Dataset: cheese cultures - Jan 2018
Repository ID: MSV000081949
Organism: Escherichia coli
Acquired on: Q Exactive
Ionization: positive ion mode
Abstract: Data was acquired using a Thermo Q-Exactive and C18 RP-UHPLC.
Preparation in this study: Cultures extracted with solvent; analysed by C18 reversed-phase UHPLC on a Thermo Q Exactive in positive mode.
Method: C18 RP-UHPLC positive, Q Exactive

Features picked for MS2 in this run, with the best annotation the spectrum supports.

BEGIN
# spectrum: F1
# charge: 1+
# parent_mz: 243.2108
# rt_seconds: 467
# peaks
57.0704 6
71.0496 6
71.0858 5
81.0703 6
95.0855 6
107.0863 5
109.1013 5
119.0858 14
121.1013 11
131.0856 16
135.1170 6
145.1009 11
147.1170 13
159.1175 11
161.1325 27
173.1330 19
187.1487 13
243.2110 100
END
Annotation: Ion formula C18H27+; adduct and structure open.
Fragment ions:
  243.2110 C18H27+ (precursor)
  187.1487 C14H19+ loss of C4H8
  173.1330 C13H17+ loss of C5H10
  161.1325 C12H17+ loss of C6H10
  159.1175 C12H15+ loss of C6H12
  147.1170 C11H15+ loss of C7H12
  145.1009 C11H13+ loss of C7H14
  135.1170 C10H15+
  131.0856 C10H11+
  121.1013 C9H13+
  119.0858 C9H11+
  109.1013 C8H13+
  107.0863 C8H11+
  95.0855 C7H11+
  81.0703 C6H9+
  71.0858 C5H11+
  57.0704 C4H9+
Ranked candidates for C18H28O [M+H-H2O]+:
  CCC=CCC=CCC=CC=CC(O)CC=CCC (in silico), p=0.04
  CCC=CCC=CC=CC(O)CC=CCC=CCC (in silico), p=0.03
  CCC=CCC=CCC=CCC=CC=CC(O)CC (in silico), p=0.03
  none of these, p=0.90

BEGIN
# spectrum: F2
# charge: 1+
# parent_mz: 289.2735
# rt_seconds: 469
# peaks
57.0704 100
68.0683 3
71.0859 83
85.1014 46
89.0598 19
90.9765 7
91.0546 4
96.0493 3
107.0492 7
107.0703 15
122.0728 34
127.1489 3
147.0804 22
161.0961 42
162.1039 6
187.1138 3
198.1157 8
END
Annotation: Likely formula C17H36O3 ([M+H]+, ion C17H37O3+).
Fragment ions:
  107.0703 C4H11O3+
  85.1014 C6H13+
  71.0859 C5H11+
  57.0704 C4H9+
Ranked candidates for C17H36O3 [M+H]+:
  2-(2-tridecoxyethoxy)ethanol, CCCCCCCCCCCCCOCCOCCO, p=0.28
  2-[2-(11-methyldodecoxy)ethoxy]ethanol, CC(C)CCCCCCCCCCOCCOCCO, p=0.06
  CCC(C)CCCCCCCCCOCCOCCO (in silico), p=0.03
  none of these, p=0.63

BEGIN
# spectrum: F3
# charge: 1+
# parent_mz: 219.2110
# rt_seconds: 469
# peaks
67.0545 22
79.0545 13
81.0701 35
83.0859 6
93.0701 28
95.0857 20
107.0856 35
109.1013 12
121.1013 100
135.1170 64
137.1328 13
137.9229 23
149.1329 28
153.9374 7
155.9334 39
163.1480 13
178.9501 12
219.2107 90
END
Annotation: Ion formula C16H27+; adduct and structure open.
Fragment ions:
  219.2107 C16H27+ (precursor)
  163.1480 C12H19+ loss of C4H8
  149.1329 C11H17+ loss of C5H10
  137.1328 C10H17+ loss of C6H10
  135.1170 C10H15+ loss of C6H12
  121.1013 C9H13+ loss of C7H14
  109.1013 C8H13+
  107.0856 C8H11+
  95.0857 C7H11+
  93.0701 C7H9+
  83.0859 C6H11+
  81.0701 C6H9+
  79.0545 C6H7+
  67.0545 C5H7+

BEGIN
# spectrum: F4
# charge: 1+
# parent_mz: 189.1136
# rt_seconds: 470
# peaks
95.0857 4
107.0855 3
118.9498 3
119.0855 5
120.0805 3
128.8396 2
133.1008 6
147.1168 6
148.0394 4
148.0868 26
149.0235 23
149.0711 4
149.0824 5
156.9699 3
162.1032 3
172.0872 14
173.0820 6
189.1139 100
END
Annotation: Ion formula C10H13N4+; adduct and structure open.
Fragment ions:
  189.1139 C10H13N4+ (precursor)
  173.0820 C9H9N4+ loss of CH4
  172.0872 C10H10N3+ loss of NH3
  162.1032 C9H12N3+ loss of HCN
  149.0824 C7H9N4+ loss of C3H4
  148.0868 C8H10N3+ loss of C2H3N
  120.0805 C8H10N+ loss of C2H3N3
  107.0855 C8H11+ loss of C2H2N4
  95.0857 C7H11+ loss of C3H2N4

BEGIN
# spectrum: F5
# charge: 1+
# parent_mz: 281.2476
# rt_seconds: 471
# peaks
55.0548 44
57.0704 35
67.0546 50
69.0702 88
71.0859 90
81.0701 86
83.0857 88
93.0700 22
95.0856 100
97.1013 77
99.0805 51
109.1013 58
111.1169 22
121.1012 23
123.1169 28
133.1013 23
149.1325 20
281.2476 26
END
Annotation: Ion formula C18H33O2+; adduct and structure open.
Fragment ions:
  281.2476 C18H33O2+ (precursor)
  149.1325 C11H17+
  133.1013 C10H13+
  123.1169 C9H15+
  121.1012 C9H13+
  111.1169 C8H15+
  109.1013 C8H13+
  99.0805 C6H11O+
  97.1013 C7H13+
  95.0856 C7H11+
  93.0700 C7H9+
  83.0857 C6H11+
  81.0701 C6H9+
  71.0859 C5H11+
  69.0702 C5H9+
  67.0546 C5H7+
  57.0704 C4H9+
  55.0548 C4H7+

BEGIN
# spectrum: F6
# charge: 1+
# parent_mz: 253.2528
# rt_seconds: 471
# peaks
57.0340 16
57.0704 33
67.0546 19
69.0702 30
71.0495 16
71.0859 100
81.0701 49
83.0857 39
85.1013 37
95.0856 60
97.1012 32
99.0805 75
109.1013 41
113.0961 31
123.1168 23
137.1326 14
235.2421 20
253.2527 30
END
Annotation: Ion formula C17H33O+; adduct and structure open.
Fragment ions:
  253.2527 C17H33O+ (precursor)
  235.2421 C17H31+ loss of H2O
  137.1326 C10H17+
  123.1168 C9H15+
  113.0961 C7H13O+
  109.1013 C8H13+
  99.0805 C6H11O+
  97.1012 C7H13+
  95.0856 C7H11+
  85.1013 C6H13+
  83.0857 C6H11+
  81.0701 C6H9+
  71.0859 C5H11+
  71.0495 C4H7O+
  69.0702 C5H9+
  67.0546 C5H7+
  57.0704 C4H9+
  57.0340 C3H5O+

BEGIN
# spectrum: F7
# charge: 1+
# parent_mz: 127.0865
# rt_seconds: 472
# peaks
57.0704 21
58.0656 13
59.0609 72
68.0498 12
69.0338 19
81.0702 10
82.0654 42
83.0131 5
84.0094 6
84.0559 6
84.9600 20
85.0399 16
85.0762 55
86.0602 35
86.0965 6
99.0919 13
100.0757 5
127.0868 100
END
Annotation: Ion formula C6H11N2O+; adduct and structure open.
Fragment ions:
  127.0868 C6H11N2O+ (precursor)
  100.0757 C5H10NO+ loss of HCN
  99.0919 C5H11N2+ loss of CO
  86.0602 C4H8NO+ loss of C2H3N
  85.0762 C4H9N2+ loss of C2H2O
  85.0399 C3H5N2O+ loss of C3H6
  82.0654 C5H8N+ loss of CH3NO
  69.0338 C4H5O+ loss of C2H6N2
  68.0498 C4H6N+ loss of C2H5NO
  59.0609 C2H7N2+ loss of C4H4O
  58.0656 C3H8N+ loss of C3H3NO
  57.0704 C4H9+ loss of C2H2N2O

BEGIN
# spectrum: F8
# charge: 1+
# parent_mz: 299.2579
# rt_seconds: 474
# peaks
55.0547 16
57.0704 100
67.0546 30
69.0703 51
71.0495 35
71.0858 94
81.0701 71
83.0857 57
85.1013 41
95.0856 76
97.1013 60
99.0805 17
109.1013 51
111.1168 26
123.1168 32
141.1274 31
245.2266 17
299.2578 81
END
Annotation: Ion formula C18H35O3+; adduct and structure open.
Fragment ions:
  299.2578 C18H35O3+ (precursor)
  245.2266 C18H29+ loss of 3 H2O
  141.1274 C9H17O+
  123.1168 C9H15+
  111.1168 C8H15+
  109.1013 C8H13+
  99.0805 C6H11O+
  97.1013 C7H13+
  95.0856 C7H11+
  85.1013 C6H13+
  83.0857 C6H11+
  81.0701 C6H9+
  71.0858 C5H11+
  71.0495 C4H7O+
  69.0703 C5H9+
  67.0546 C5H7+
  57.0704 C4H9+
  55.0547 C4H7+

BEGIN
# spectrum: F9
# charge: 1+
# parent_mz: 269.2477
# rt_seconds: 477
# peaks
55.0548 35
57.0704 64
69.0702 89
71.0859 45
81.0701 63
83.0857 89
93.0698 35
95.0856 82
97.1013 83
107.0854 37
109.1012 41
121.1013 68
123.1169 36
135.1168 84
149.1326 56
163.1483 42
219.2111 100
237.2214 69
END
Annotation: Ion formula C17H33O2+; adduct and structure open.
Fragment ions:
  237.2214 C16H29O+ loss of CH4O
  219.2111 C16H27+ loss of CH6O2
  135.1168 C10H15+
  123.1169 C9H15+
  121.1013 C9H13+
  109.1012 C8H13+
  107.0854 C8H11+
  97.1013 C7H13+
  95.0856 C7H11+
  93.0698 C7H9+
  83.0857 C6H11+
  81.0701 C6H9+
  71.0859 C5H11+
  69.0702 C5H9+
  57.0704 C4H9+
  55.0548 C4H7+
Ranked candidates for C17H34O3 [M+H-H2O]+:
  methyl 7-hydroxyhexadecanoate, CCCCCCCCCC(O)CCCCCC(=O)OC, p=0.07
  methyl 10-hydroxyhexadecanoate, CCCCCCC(O)CCCCCCCCC(=O)OC, p=0.07
  methyl 8-hydroxyhexadecanoate, CCCCCCCCC(O)CCCCCCC(=O)OC, p=0.06
  methyl 6-hydroxyhexadecanoate, CCCCCCCCCCC(O)CCCCC(=O)OC, p=0.05
  methyl 9-hydroxyhexadecanoate, CCCCCCCC(O)CCCCCCCC(=O)OC, p=0.03
  none of these, p=0.72

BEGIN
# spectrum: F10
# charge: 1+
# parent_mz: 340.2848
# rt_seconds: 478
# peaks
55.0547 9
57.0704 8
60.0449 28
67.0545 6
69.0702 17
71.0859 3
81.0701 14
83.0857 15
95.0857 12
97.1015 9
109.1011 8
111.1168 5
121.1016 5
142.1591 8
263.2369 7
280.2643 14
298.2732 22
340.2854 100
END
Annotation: Ion formula C20H38NO3+; adduct and structure open.
Fragment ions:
  340.2854 C20H38NO3+ (precursor)
  298.2732 C18H36NO2+ loss of C2H2O
  280.2643 C18H34NO+ loss of C2H4O2
  263.2369 C18H31O+ loss of C2H7NO2
  142.1591 C9H20N+
  121.1016 C9H13+
  111.1168 C8H15+
  109.1011 C8H13+
  97.1015 C7H13+
  95.0857 C7H11+
  83.0857 C6H11+
  81.0701 C6H9+
  71.0859 C5H11+
  69.0702 C5H9+
  67.0545 C5H7+
  60.0449 C2H6NO+
  57.0704 C4H9+
  55.0547 C4H7+

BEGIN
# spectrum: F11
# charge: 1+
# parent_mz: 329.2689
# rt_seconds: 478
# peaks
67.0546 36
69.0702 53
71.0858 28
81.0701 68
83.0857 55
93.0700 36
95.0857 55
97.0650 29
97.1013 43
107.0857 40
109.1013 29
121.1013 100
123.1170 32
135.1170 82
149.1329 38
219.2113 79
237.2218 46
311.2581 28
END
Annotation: Likely formula C19H36O4 ([M+H]+, ion C19H37O4+). Likely class: Glycerolipids.
Fragment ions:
  311.2581 C19H35O3+ loss of H2O
  237.2218 C16H29O+ loss of C3H8O3
  219.2113 C16H27+
  149.1329 C11H17+
  135.1170 C10H15+
  123.1170 C9H15+
  121.1013 C9H13+
  109.1013 C8H13+
  107.0857 C8H11+
  97.1013 C7H13+
  97.0650 C6H9O+
  95.0857 C7H11+
  93.0700 C7H9+
  83.0857 C6H11+
  81.0701 C6H9+
  71.0858 C5H11+
  69.0702 C5H9+
  67.0546 C5H7+

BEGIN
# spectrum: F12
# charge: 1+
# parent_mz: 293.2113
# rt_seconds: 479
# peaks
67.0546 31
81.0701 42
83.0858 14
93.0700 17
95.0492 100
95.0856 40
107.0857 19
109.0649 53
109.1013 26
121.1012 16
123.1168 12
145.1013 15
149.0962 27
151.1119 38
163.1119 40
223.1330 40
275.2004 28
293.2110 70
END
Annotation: Ion formula C18H29O3+; adduct and structure open.
Fragment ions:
  293.2110 C18H29O3+ (precursor)
  275.2004 C18H27O2+ loss of H2O
  223.1330 C13H19O3+ loss of C5H10
  163.1119 C11H15O+
  151.1119 C10H15O+
  149.0962 C10H13O+
  145.1013 C11H13+
  123.1168 C9H15+
  121.1012 C9H13+
  109.1013 C8H13+
  109.0649 C7H9O+
  107.0857 C8H11+
  95.0856 C7H11+
  95.0492 C6H7O+
  93.0700 C7H9+
  83.0858 C6H11+
  81.0701 C6H9+
  67.0546 C5H7+

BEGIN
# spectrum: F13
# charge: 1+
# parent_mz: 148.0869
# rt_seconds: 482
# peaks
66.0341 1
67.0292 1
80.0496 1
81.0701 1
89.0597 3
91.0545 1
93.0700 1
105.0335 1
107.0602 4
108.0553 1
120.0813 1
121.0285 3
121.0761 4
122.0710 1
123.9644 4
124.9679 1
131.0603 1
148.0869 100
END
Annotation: Ion formula C8H10N3+; adduct and structure open.
Fragment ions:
  148.0869 C8H10N3+ (precursor)
  131.0603 C8H7N2+ loss of NH3
  122.0710 C6H8N3+ loss of C2H2
  121.0761 C7H9N2+ loss of HCN
  108.0553 C5H6N3+ loss of C3H4
  107.0602 C6H7N2+ loss of C2H3N
  93.0700 C7H9+ loss of CHN3
  91.0545 C7H7+ loss of CH3N3
  81.0701 C6H9+ loss of C2HN3
  80.0496 C5H6N+ loss of C3H4N2
  67.0292 C3H3N2+ loss of C5H7N
  66.0341 C4H4N+ loss of C4H6N2

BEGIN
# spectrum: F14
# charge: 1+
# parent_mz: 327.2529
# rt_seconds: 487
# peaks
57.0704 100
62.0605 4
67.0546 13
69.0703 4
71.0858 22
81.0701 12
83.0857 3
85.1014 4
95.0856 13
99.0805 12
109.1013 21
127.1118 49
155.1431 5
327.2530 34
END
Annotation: Ion formula C19H35O4+; adduct and structure open.
Fragment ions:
  327.2530 C19H35O4+ (precursor)
  155.1431 C10H19O+
  127.1118 C8H15O+
  109.1013 C8H13+
  99.0805 C6H11O+
  95.0856 C7H11+
  85.1014 C6H13+
  81.0701 C6H9+
  71.0858 C5H11+
  67.0546 C5H7+
  57.0704 C4H9+

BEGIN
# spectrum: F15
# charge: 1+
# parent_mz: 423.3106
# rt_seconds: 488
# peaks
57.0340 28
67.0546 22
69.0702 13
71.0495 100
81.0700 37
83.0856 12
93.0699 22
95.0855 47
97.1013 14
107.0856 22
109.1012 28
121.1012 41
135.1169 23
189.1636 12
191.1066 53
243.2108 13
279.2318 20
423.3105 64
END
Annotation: Tentative composition C25H43O5+.
Fragment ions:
  423.3105 C25H43O5+ (precursor)
  279.2318 C18H31O2+
  243.2108 C18H27+
  191.1066 C12H15O2+
  189.1636 C14H21+
  135.1169 C10H15+
  121.1012 C9H13+
  109.1012 C8H13+
  107.0856 C8H11+
  97.1013 C7H13+
  95.0855 C7H11+
  93.0699 C7H9+
  83.0856 C6H11+
  81.0700 C6H9+
  71.0495 C4H7O+
  69.0702 C5H9+
  67.0546 C5H7+
  57.0340 C3H5O+

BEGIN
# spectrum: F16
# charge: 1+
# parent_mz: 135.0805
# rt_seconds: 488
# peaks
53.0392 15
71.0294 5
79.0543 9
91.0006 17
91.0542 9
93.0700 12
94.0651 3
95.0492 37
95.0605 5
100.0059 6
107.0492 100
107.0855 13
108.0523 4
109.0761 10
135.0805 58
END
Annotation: Ion formula C9H11O+; adduct and structure open.
Fragment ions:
  135.0805 C9H11O+ (precursor)
  107.0855 C8H11+ loss of CO
  107.0492 C7H7O+ loss of C2H4
  95.0492 C6H7O+ loss of C3H4
  93.0700 C7H9+ loss of C2H2O
  91.0542 C7H7+ loss of C2H4O
  79.0543 C6H7+ loss of C3H4O
  53.0392 C4H5+ loss of C5H6O

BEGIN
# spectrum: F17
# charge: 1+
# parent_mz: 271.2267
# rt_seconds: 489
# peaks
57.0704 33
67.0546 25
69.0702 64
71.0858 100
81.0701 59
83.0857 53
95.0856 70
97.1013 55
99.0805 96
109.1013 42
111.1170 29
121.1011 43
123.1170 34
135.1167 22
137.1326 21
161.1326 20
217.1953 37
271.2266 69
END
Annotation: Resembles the [M+H]+ spectrum of FA 18:2;O (m/z 297.2424); the precursor differs by -C2H2. So [M+H]+ of C16H30O3. Probably C2H2 fewer; the site is not known. The formula is firmer than the structure.
Fragment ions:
  271.2266 C16H31O3+ (precursor)
  217.1953 C16H25+ loss of 3 H2O
  137.1326 C10H17+
  135.1167 C10H15+
  123.1170 C9H15+
  121.1011 C9H13+
  111.1170 C8H15+
  109.1013 C8H13+
  99.0805 C6H11O+
  97.1013 C7H13+
  95.0856 C7H11+
  83.0857 C6H11+
  81.0701 C6H9+
  71.0858 C5H11+
  69.0702 C5H9+
  67.0546 C5H7+
  57.0704 C4H9+

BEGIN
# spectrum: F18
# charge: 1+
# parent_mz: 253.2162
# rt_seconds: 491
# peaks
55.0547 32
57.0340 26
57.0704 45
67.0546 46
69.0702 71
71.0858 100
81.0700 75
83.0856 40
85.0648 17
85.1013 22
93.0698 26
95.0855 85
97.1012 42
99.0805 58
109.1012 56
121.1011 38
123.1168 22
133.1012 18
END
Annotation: Ion formula C16H29O2+; adduct and structure open.
Fragment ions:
  133.1012 C10H13+
  123.1168 C9H15+
  121.1011 C9H13+
  109.1012 C8H13+
  99.0805 C6H11O+
  97.1012 C7H13+
  95.0855 C7H11+
  93.0698 C7H9+
  85.1013 C6H13+
  85.0648 C5H9O+
  83.0856 C6H11+
  81.0700 C6H9+
  71.0858 C5H11+
  69.0702 C5H9+
  67.0546 C5H7+
  57.0704 C4H9+
  57.0340 C3H5O+
  55.0547 C4H7+

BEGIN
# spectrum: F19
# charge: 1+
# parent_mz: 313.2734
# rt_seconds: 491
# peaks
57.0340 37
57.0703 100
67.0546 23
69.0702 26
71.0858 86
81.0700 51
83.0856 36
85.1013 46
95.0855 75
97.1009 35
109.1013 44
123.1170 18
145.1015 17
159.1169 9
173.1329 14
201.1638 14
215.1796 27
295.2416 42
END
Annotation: Unassigned.

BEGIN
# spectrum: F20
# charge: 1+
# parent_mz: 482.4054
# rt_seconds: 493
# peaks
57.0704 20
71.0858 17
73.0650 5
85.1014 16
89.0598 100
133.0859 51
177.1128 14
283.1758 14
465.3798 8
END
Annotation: Likely formula C25H52O7 ([M+NH4]+, ion C25H56NO7+). Likely class: Organooxygen compounds.
Fragment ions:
  465.3798 C25H53O7+ loss of NH3
  283.1758 C12H27O7+
  85.1014 C6H13+
  73.0650 C4H9O+
  71.0858 C5H11+
  57.0704 C4H9+
Ranked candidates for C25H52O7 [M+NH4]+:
  CCCCCCCCCCCCCOCCOCCOCCOCCOCCOCCO, p=0.30
  CC(C)CCCCCCCCCCOCCOCCOCCOCCOCCOCCO, p=0.11
  none of these, p=0.59

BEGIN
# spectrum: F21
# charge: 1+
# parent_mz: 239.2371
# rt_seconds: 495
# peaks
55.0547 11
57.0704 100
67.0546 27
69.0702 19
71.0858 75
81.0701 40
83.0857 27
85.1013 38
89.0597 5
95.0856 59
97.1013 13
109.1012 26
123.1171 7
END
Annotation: Ion formula C16H31O+; adduct and structure open.
Fragment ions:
  123.1171 C9H15+
  109.1012 C8H13+
  97.1013 C7H13+
  95.0856 C7H11+
  85.1013 C6H13+
  83.0857 C6H11+
  81.0701 C6H9+
  71.0858 C5H11+
  69.0702 C5H9+
  67.0546 C5H7+
  57.0704 C4H9+
  55.0547 C4H7+

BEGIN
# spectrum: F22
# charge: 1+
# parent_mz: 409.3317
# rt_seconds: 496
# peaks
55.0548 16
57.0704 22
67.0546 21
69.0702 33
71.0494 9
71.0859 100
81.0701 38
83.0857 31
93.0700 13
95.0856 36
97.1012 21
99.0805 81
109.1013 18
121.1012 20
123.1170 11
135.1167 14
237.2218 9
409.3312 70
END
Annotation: Ion formula C25H45O4+; adduct and structure open.
Fragment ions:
  409.3312 C25H45O4+ (precursor)
  237.2218 C16H29O+
  135.1167 C10H15+
  123.1170 C9H15+
  121.1012 C9H13+
  109.1013 C8H13+
  99.0805 C6H11O+
  97.1012 C7H13+
  95.0856 C7H11+
  93.0700 C7H9+
  83.0857 C6H11+
  81.0701 C6H9+
  71.0859 C5H11+
  71.0494 C4H7O+
  69.0702 C5H9+
  67.0546 C5H7+
  57.0704 C4H9+
  55.0548 C4H7+

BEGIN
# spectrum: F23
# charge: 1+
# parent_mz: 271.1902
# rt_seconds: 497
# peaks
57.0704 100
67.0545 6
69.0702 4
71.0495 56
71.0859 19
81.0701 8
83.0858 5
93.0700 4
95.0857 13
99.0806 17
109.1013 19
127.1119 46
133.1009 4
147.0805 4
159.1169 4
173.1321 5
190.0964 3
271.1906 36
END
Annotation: Ion formula C15H27O4+; adduct and structure open.
Fragment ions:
  271.1906 C15H27O4+ (precursor)
  173.1321 C13H17+ loss of C2H10O4
  127.1119 C8H15O+
  109.1013 C8H13+
  99.0806 C6H11O+
  95.0857 C7H11+
  83.0858 C6H11+
  81.0701 C6H9+
  71.0859 C5H11+
  71.0495 C4H7O+
  67.0545 C5H7+
  57.0704 C4H9+

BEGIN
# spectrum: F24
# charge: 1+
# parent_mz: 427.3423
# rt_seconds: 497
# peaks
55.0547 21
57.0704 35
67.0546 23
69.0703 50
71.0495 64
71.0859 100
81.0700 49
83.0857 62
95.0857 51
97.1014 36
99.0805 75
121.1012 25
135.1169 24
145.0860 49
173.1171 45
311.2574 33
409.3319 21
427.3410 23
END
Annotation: Tentative composition C25H47O5+.
Fragment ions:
  427.3410 C25H47O5+ (precursor)
  409.3319 C25H45O4+ loss of H2O
  311.2574 C19H35O3+
  173.1171 C9H17O3+
  145.0860 C7H13O3+
  135.1169 C10H15+
  121.1012 C9H13+
  99.0805 C6H11O+
  97.1014 C7H13+
  95.0857 C7H11+
  83.0857 C6H11+
  81.0700 C6H9+
  71.0859 C5H11+
  71.0495 C4H7O+
  69.0703 C5H9+
  67.0546 C5H7+
  57.0704 C4H9+
  55.0547 C4H7+

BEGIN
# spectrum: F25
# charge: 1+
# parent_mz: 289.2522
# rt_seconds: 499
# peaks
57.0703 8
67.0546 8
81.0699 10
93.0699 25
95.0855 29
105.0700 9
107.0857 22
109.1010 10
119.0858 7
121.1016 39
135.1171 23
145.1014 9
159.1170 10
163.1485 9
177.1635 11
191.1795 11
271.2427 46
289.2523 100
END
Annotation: Ion formula C20H33O+; adduct and structure open.
Fragment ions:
  289.2523 C20H33O+ (precursor)
  271.2427 C20H31+ loss of H2O
  191.1795 C14H23+ loss of C6H10O
  177.1635 C13H21+
  163.1485 C12H19+
  159.1170 C12H15+
  145.1014 C11H13+
  135.1171 C10H15+
  121.1016 C9H13+
  119.0858 C9H11+
  109.1010 C8H13+
  107.0857 C8H11+
  105.0700 C8H9+
  95.0855 C7H11+
  93.0699 C7H9+
  81.0699 C6H9+
  67.0546 C5H7+
  57.0703 C4H9+

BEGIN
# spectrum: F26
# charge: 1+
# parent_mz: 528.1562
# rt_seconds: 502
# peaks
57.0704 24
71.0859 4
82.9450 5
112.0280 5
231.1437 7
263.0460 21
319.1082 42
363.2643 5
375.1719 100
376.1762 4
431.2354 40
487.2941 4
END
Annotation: Unassigned.

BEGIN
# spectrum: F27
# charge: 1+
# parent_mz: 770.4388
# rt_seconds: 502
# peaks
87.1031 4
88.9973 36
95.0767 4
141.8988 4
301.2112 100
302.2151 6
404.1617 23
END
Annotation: No annotation.

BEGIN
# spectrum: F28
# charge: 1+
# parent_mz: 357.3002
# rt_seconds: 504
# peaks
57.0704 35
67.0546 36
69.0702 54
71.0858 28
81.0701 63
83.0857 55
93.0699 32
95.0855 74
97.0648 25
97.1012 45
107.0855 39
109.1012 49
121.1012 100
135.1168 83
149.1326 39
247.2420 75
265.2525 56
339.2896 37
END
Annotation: Lipid MG 18:1 (C21H40O4, [M+H]+); chains and positions are not fixed.
Fragment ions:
  339.2896 C21H39O3+ loss of H2O
  265.2525 C18H33O+ loss of C3H8O3
  247.2420 C18H31+
  149.1326 C11H17+
  135.1168 C10H15+
  121.1012 C9H13+
  109.1012 C8H13+
  107.0855 C8H11+
  97.1012 C7H13+
  97.0648 C6H9O+
  95.0855 C7H11+
  93.0699 C7H9+
  83.0857 C6H11+
  81.0701 C6H9+
  71.0858 C5H11+
  69.0702 C5H9+
  67.0546 C5H7+
  57.0704 C4H9+

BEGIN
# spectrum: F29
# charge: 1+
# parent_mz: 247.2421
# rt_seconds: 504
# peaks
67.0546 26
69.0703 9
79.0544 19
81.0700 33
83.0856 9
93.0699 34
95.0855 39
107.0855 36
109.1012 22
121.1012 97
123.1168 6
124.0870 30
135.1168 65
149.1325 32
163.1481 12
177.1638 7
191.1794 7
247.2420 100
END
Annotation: Ion formula C18H31+; adduct and structure open.
Fragment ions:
  247.2420 C18H31+ (precursor)
  191.1794 C14H23+ loss of C4H8
  177.1638 C13H21+ loss of C5H10
  163.1481 C12H19+ loss of C6H12
  149.1325 C11H17+ loss of C7H14
  135.1168 C10H15+
  123.1168 C9H15+
  121.1012 C9H13+
  109.1012 C8H13+
  107.0855 C8H11+
  95.0855 C7H11+
  93.0699 C7H9+
  83.0856 C6H11+
  81.0700 C6H9+
  79.0544 C6H7+
  69.0703 C5H9+
  67.0546 C5H7+
